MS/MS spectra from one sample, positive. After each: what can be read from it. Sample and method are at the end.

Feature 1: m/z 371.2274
{"m_z": [89.0603, 133.0861, 177.1125, 182.8299, 196.1442, 273.8806, 303.2838], "intensity": [100, 46, 13, 7, 6, 7, 9], "ion": ["C4H9O2+", "C6H13O3+", "C8H17O4+", "", "", "", ""]}
Annotation: C16H34O9, seen as [M+H]+; assigned to Octaethylene glycol, OCCOCCOCCOCCOCCOCCOCCOCCO. Likely class: Organooxygen compounds. Confidence 0.90. RT 2.4 min.
Chance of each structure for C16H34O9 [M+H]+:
  Octaethylene glycol, OCCOCCOCCOCCOCCOCCOCCOCCO 0.90
  none of these 0.10

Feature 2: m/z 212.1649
{"m_z": [55.0550, 57.0709, 67.0550, 69.0479, 69.0706, 70.9851, 72.0817, 77.1069, 77.1108, 81.0705, 83.0860, 84.9599, 93.0702, 95.0858, 107.0859, 109.1017, 111.0807, 114.0928, 121.1015, 149.1327, 166.1590, 167.1429, 184.1704, 212.1647], "intensity": [8, 8, 16, 6, 21, 6, 7, 8, 7, 24, 36, 7, 17, 10, 17, 11, 15, 8, 12, 61, 91, 17, 20, 100], "ion": ["C4H7+", "C4H9+", "C5H7+", "", "C5H9+", "", "C4H10N+", "", "", "C6H9+", "C6H11+", "", "C7H9+", "C7H11+", "C8H11+", "C8H13+", "C7H11O+", "", "C9H13+ (C3H9NO2 lost)", "C11H17+ (CH5NO2 lost)", "C11H20N+ (CH2O2 lost)", "C11H19O+ (CH3NO lost)", "C11H22NO+ (CO lost)", "C12H22NO2+ precursor"]}
Annotation: Composition C12H22NO2+; not identified further. Confidence 1.00. RT 3.5 min.

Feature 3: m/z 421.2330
{"m_z": [141.0892, 146.9818, 203.0445, 221.0551, 321.1439, 321.1799, 421.2327], "intensity": [2, 37, 7, 11, 28, 2, 100], "ion": ["C6H14NaO2+", "C2H5NaO4P+", "C6H13NaO4P+", "C6H15NaO5P+", "C12H27NaO6P+", "C13H31NaO5P+", "C18H39NaO7P+ precursor"]}
Annotation: C18H39NaO7P+; most likely C18H39O7P as [M+Na]+. No structure assigned. Likely class: Organic phosphoric acids and derivatives. Confidence 1.00. RT 5.5 min.
Chance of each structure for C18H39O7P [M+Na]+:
  Tri(butoxyethyl)phosphate, CCCCOCCOP(=O)(OCCOCCCC)OCCOCCCC 0.17
  none of these 0.83

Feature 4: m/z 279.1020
{"m_z": [57.0707, 80.9483, 81.0705, 95.0498, 95.0861, 109.1016, 149.0238, 167.0856, 178.0777, 179.0861, 195.0806, 205.0645, 223.0535, 223.0754, 233.0599, 251.0703], "intensity": [4, 7, 6, 6, 5, 5, 9, 57, 7, 9, 52, 6, 5, 100, 21, 58], "ion": ["", "", "C6H9+", "C6H7O+", "", "", "C8H5O3+", "C13H11+", "", "C14H11+", "C14H11O+ (C4H4O2 lost)", "C15H9O+ (C3H6O2 lost)", "", "C15H11O2+ (C3H4O lost)", "C16H9O2+ (C2H6O lost)", "C16H11O3+ (C2H4 lost)"]}
Annotation: Composition C18H15O3+; not identified further. Confidence 1.00. RT 5.3 min.

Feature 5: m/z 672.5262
{"m_z": [87.0444, 89.0603, 112.1111, 133.0861, 177.1120, 239.9388, 459.2793, 586.7155], "intensity": [7, 100, 6, 57, 21, 6, 11, 6], "ion": ["C4H7O2+", "C4H9O2+", "", "C6H13O3+", "C8H17O4+", "", "C20H43O11+", ""]}
Annotation: C34H74NO11+; most likely C34H70O11 as [M+NH4]+. No structure assigned. Likely class: Organooxygen compounds. Confidence 0.91. RT 6.3 min.
Chance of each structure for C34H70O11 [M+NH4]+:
  CCCCCCCCCCCCCCOCCOCCOCCOCCOCCOCCOCCOCCOCCOCCO 0.28
  CCCCCCCCCCCCC(C)OCCOCCOCCOCCOCCOCCOCCOCCOCCOCCO (in silico) 0.05
  none of these 0.67

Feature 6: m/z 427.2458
{"m_z": [52.9080, 57.0682, 58.0190, 72.0396, 96.8817, 139.0729, 167.1046, 189.0163, 293.8045, 301.1076, 301.1407, 315.1210, 329.1712, 427.2460], "intensity": [2, 2, 2, 2, 3, 3, 10, 9, 3, 3, 11, 11, 3, 100], "ion": ["", "", "", "", "", "C6H12NaO2+", "C8H16NaO2+", "C8H6NaO4+", "", "", "C16H22NaO4+", "C16H20NaO5+", "", "C24H36NaO5+ precursor"]}
Annotation: C24H36NaO5+; most likely C24H36O5 as [M+Na]+. No structure assigned. Likely class: Benzene and substituted derivatives. Confidence 0.94. RT 6.3 min.
Chance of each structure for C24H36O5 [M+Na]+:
  2-O-octanoyl 1-O-octyl benzene-1,2-dicarboxylate, CCCCCCCCOC(=O)c1ccccc1C(=O)OC(=O)CCCCCCC 0.07
  CCCCC(CC)COC(=O)c1ccccc1C(=O)OCC(CC)CCC(C)=O (in silico) 0.04
  none of these 0.89

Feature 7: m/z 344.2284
{"m_z": [89.0603, 133.0861, 177.1127, 194.7806, 311.0024, 327.2015], "intensity": [100, 65, 19, 7, 7, 26], "ion": ["C4H9O2+", "C6H13O3+", "C8H17O4+", "", "", "C14H31O8+ (NH3 lost)"]}
Annotation: C14H30O8, seen as [M+NH4]+; assigned to heptaethylene glycol, OCCOCCOCCOCCOCCOCCOCCO. Likely class: Organooxygen compounds. Confidence 0.95. RT 2.2 min.
Chance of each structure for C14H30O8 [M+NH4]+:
  heptaethylene glycol, OCCOCCOCCOCCOCCOCCOCCO 0.95
  none of these 0.05

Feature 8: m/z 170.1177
{"m_z": [55.0550, 57.0343, 67.0549, 69.0702, 79.0549, 81.0706, 83.0864, 91.0551, 93.0704, 97.1016, 107.0860, 109.0651, 109.1017, 110.0967, 111.0808, 117.0699, 119.9573, 120.9651, 124.1124, 125.0962, 135.0806, 137.9675, 152.1072, 153.0913, 170.1177], "intensity": [10, 7, 11, 4, 31, 10, 7, 6, 83, 9, 77, 7, 11, 7, 14, 9, 67, 20, 8, 46, 100, 22, 52, 36, 39], "ion": ["C4H7+", "C3H5O+", "C5H7+", "C5H9+", "C6H7+ (C3H9NO2 lost)", "C6H9+ (C3H7NO2 lost)", "C6H11+ (C3H5NO2 lost)", "C7H7+ (C2H9NO2 lost)", "C7H9+ (C2H7NO2 lost)", "C7H13+ (C2H3NO2 lost)", "C8H11+ (CH5NO2 lost)", "C7H9O+ (C2H7NO lost)", "C8H13+ (CH3NO2 lost)", "C7H12N+ (C2H4O2 lost)", "C7H11O+ (C2H5NO lost)", "C9H9+ (2 H2O + NH3 lost)", "", "", "C8H14N+ (CH2O2 lost)", "C8H13O+ (CH3NO lost)", "C9H11O+ (H2O + NH3 lost)", "", "C9H14NO+ (H2O lost)", "C9H13O2+ (NH3 lost)", "C9H16NO2+ precursor"]}
Annotation: Composition C9H16NO2+; not identified further. Confidence 1.00. RT 5.8 min.

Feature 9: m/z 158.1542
{"m_z": [55.9352, 57.0707, 102.0918, 106.9922, 117.9598, 125.0027, 128.9512, 135.9456, 135.9701, 146.9615, 158.1541], "intensity": [3, 11, 40, 2, 4, 4, 2, 2, 2, 2, 100], "ion": ["", "C4H9+", "C5H12NO+ (C4H8 lost)", "", "", "", "", "", "", "", "C9H20NO+ precursor"]}
Annotation: C9H20NO+; most likely C9H19NO as [M+H]+. No structure assigned. Confidence 0.91. RT 4.0 min.

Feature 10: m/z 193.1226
{"m_z": [71.0499, 79.0548, 81.0705, 91.0547, 93.0704, 95.0502, 105.0705, 107.0859, 109.0651, 119.0007, 119.0858, 123.0441, 137.0598, 147.1169, 165.1278, 168.9465, 175.1120, 193.1223], "intensity": [5, 6, 10, 28, 42, 4, 19, 9, 8, 4, 12, 9, 100, 66, 4, 4, 22, 27], "ion": ["C4H7O+", "C6H7+", "C6H9+", "C7H7+", "C7H9+", "C6H7O+ (C6H10O lost)", "C8H9+ (C4H8O2 lost)", "C8H11+ (C4H6O2 lost)", "C7H9O+ (C5H8O lost)", "", "C9H11+ (C3H6O2 lost)", "C7H7O2+ (C5H10 lost)", "C8H9O2+ (C4H8 lost)", "C11H15+ (CH2O2 lost)", "C11H17O+ (CO lost)", "", "C12H15O+ (H2O lost)", "C12H17O2+ precursor"]}
Annotation: Composition C12H17O2+; not identified further. Confidence 0.99. RT 4.5 min.

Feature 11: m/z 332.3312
{"m_z": [58.0659, 67.9074, 91.0548, 119.0858, 127.0010, 136.1128, 143.8285, 240.2686, 279.3411, 298.8679, 308.8986, 332.3318], "intensity": [16, 2, 44, 16, 3, 7, 3, 24, 3, 3, 3, 100], "ion": ["C3H8N+", "", "C7H7+", "C9H11+", "", "C9H14N+", "", "C16H34N+ (C7H8 lost)", "", "", "", "C23H42N+ precursor"]}
Annotation: Ion formula probably C23H42N+. Confidence 0.79. RT 5.7 min.

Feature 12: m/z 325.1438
{"m_z": [89.1066, 105.0334, 129.0707, 147.8750, 167.0855, 178.0786, 179.0857, 195.0660, 195.0806, 205.0649, 223.0756, 233.0597, 251.0698, 251.1067], "intensity": [7, 7, 8, 6, 46, 9, 21, 8, 44, 30, 100, 97, 63, 38], "ion": ["", "C7H5O+", "C10H9+", "", "C13H11+", "", "C14H11+", "C10H11O4+", "C14H11O+", "C15H9O+", "C15H11O2+", "", "C16H11O3+ (C4H10O lost)", "C17H15O2+ (C3H6O2 lost)"]}
Annotation: Composition C20H21O4+; not identified further. Confidence 0.99. RT 5.3 min.

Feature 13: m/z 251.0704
{"m_z": [50.0504, 82.0742, 133.0648, 167.0854, 177.0700, 178.0780, 179.0859, 195.0804, 205.0645, 207.1979, 223.0753, 233.0597, 251.0698], "intensity": [5, 5, 18, 100, 9, 8, 14, 64, 13, 7, 88, 14, 9], "ion": ["", "", "", "C13H11+ (C3O3 lost)", "C14H9+ (C2H2O3 lost)", "", "C14H11+ (C2O3 lost)", "C14H11O+ (C2O2 lost)", "C15H9O+ (CH2O2 lost)", "", "C15H11O2+ (CO lost)", "C16H9O2+ (H2O lost)", "C16H11O3+ precursor"]}
Annotation: Composition C16H11O3+; not identified further. Confidence 1.00. RT 5.3 min.

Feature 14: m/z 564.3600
{"m_z": [56.9480, 87.0445, 89.0603, 133.0859, 277.2313, 362.7546], "intensity": [6, 10, 100, 41, 9, 7], "ion": ["", "C4H7O2+", "C4H9O2+", "C6H13O3+", "", ""]}
Annotation: C24H50O13, seen as [M+NH4]+; assigned to dodecaethylene glycol, OCCOCCOCCOCCOCCOCCOCCOCCOCCOCCOCCOCCO. Likely class: Organooxygen compounds. Confidence 0.94. RT 2.7 min.
Chance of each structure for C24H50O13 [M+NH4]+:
  dodecaethylene glycol, OCCOCCOCCOCCOCCOCCOCCOCCOCCOCCOCCOCCO 0.94
  none of these 0.06

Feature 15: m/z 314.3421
{"m_z": [69.0706, 71.9467, 83.0862, 158.1903, 162.9999, 168.1097, 186.2220, 276.8427, 314.3422], "intensity": [18, 7, 8, 15, 7, 5, 27, 6, 100], "ion": ["C5H9+", "", "C6H11+", "C10H24N+", "", "", "C12H28N+", "", "C20H44NO+ precursor"]}
Annotation: Composition C20H44NO+; not identified further. Confidence 0.96. RT 4.7 min.
Chance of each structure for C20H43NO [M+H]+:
  Paecilaminol, CCC(C)CC(C)CCCCCCCCCCC(O)C(C)N 0.11
  CCCCCCCCN(CCCC)CCCCCCCCO (in silico) 0.04
  CCCCCCCCN(CCCC)CCCCCC(O)CC (in silico) 0.03
  none of these 0.82

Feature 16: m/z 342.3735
{"m_z": [55.0550, 57.0706, 69.0705, 71.0861, 83.0861, 97.1017, 180.8045, 186.2217, 206.1268, 342.3731], "intensity": [7, 2, 7, 2, 15, 9, 2, 39, 2, 100], "ion": ["C4H7+", "C4H9+", "C5H9+", "C5H11+", "C6H11+", "C7H13+", "", "C12H28N+", "", "C22H48NO+ precursor"]}
Annotation: Composition C22H48NO+; not identified further. Confidence 0.99. RT 5.1 min.

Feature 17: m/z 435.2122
{"m_z": [60.9194, 73.9301, 115.0758, 146.9820, 203.0449, 221.0555, 312.3571, 321.1431, 333.1617, 335.1381], "intensity": [5, 5, 26, 30, 8, 11, 7, 100, 6, 6], "ion": ["", "", "C6H11O2+", "C2H5NaO4P+", "C6H13NaO4P+", "C6H15NaO5P+", "", "C12H27NaO6P+", "", ""]}
Annotation: C18H37NaO8P+; most likely C18H37O8P as [M+Na]+. No structure assigned. Likely class: Organic phosphoric acids and derivatives. Confidence 0.97. RT 5.2 min.
Chance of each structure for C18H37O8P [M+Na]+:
  bis(2-butoxyethyl) 2-(4-oxobutoxy)ethyl phosphate, CCCCOCCOP(=O)(OCCOCCCC)OCCOCCCC=O 0.11
  CCCCOCCOP(=O)(OCCOCCCC)OCCOC(=O)CCC (in silico) 0.08
  CCCCOCCOP(=O)(OCCOCCCC)OCCOC(=O)C(C)C (in silico) 0.03
  none of these 0.78

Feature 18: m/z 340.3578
{"m_z": [71.0498, 85.1018, 95.0861, 113.0964, 155.1431, 186.2215, 340.3574], "intensity": [8, 6, 8, 5, 100, 19, 49], "ion": ["C4H7O+", "C6H13+", "C7H11+", "C7H13O+", "C10H19O+", "C12H28N+", "C22H46NO+ precursor"]}
Annotation: Composition C22H46NO+; not identified further. Confidence 1.00. RT 5.4 min.

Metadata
Acquired on: Q Exactive
This injection: method: C18 reverse phase, ESI positive, Q Exactive; run type: blank
Project: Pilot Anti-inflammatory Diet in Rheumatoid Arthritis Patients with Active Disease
Tags: rheumatoid arthritis, diet
Accession: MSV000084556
